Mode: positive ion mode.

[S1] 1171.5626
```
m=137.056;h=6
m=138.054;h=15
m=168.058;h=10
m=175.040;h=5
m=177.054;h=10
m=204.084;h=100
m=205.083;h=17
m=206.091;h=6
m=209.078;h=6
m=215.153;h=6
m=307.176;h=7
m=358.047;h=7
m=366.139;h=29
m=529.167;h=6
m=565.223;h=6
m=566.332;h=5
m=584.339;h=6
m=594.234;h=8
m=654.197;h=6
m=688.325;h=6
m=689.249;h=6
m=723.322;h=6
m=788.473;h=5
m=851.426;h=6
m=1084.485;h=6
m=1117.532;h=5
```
No annotation. RT 264 s.

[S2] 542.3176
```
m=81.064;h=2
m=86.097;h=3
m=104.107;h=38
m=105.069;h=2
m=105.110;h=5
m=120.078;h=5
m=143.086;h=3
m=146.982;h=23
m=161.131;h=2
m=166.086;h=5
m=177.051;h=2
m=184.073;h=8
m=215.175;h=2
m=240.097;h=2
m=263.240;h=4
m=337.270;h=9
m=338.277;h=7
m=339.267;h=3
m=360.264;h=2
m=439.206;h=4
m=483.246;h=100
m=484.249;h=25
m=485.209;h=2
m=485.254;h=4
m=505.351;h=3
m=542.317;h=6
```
Composition C26H50NNaO7P+; not identified further. Class: Glycerophospholipids. RT 386 s.

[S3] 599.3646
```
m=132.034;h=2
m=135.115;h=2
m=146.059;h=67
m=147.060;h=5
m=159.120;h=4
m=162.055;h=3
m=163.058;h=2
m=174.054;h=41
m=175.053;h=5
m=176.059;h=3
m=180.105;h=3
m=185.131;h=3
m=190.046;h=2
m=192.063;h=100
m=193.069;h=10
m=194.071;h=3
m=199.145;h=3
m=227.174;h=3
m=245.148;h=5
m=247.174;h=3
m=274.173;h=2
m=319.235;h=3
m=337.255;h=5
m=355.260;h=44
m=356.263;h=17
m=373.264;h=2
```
Likely formula C34H47NO7 ([M+NH4]+, ion C34H51N2O7+). Class: Steroids and steroid derivatives. RT 380 s.
Ranked candidates for C34H47NO7 [M+NH4]+: CC(CCC(=O)O)C1CCC2C3C(O)CC4CC(OC(=O)CC5C(=O)Nc6ccccc65)CCC4(C)C3CC(O)C12C (in silico) (0.15) | something else (0.85)

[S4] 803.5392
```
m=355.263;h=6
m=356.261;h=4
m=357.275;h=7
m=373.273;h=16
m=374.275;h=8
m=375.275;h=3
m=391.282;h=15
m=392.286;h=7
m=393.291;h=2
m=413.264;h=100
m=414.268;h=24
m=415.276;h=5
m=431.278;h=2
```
Composition C48H76NaO8+; not identified further. Class: Steroids and steroid derivatives. RT 353 s.

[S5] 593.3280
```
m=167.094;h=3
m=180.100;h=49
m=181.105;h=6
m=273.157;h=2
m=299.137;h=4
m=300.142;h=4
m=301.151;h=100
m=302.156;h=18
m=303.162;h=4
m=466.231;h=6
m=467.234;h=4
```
Likely formula C33H44N4O6 ([M+H]+, ion C33H45N4O6+). Class: Tetrapyrroles and derivatives. RT 423 s.
Ranked candidates for C33H44N4O6 [M+H]+: Urobilinogen, CCC1=C(C)C(Cc2[nH]c(Cc3[nH]c(CC4NC(=O)C(C)=C4CC)c(C)c3CCC(=O)O)c(CCC(=O)O)c2C)NC1=O (0.45) | something else (0.55)

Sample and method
Species: Mus musculus
MS platform: maXis
Preparation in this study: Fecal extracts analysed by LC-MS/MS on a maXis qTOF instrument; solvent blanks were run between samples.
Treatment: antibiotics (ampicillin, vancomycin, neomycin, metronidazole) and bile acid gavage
Time: before antibiotics
Method: maXis qTOF, LC-MS/MS
Material: feces
Data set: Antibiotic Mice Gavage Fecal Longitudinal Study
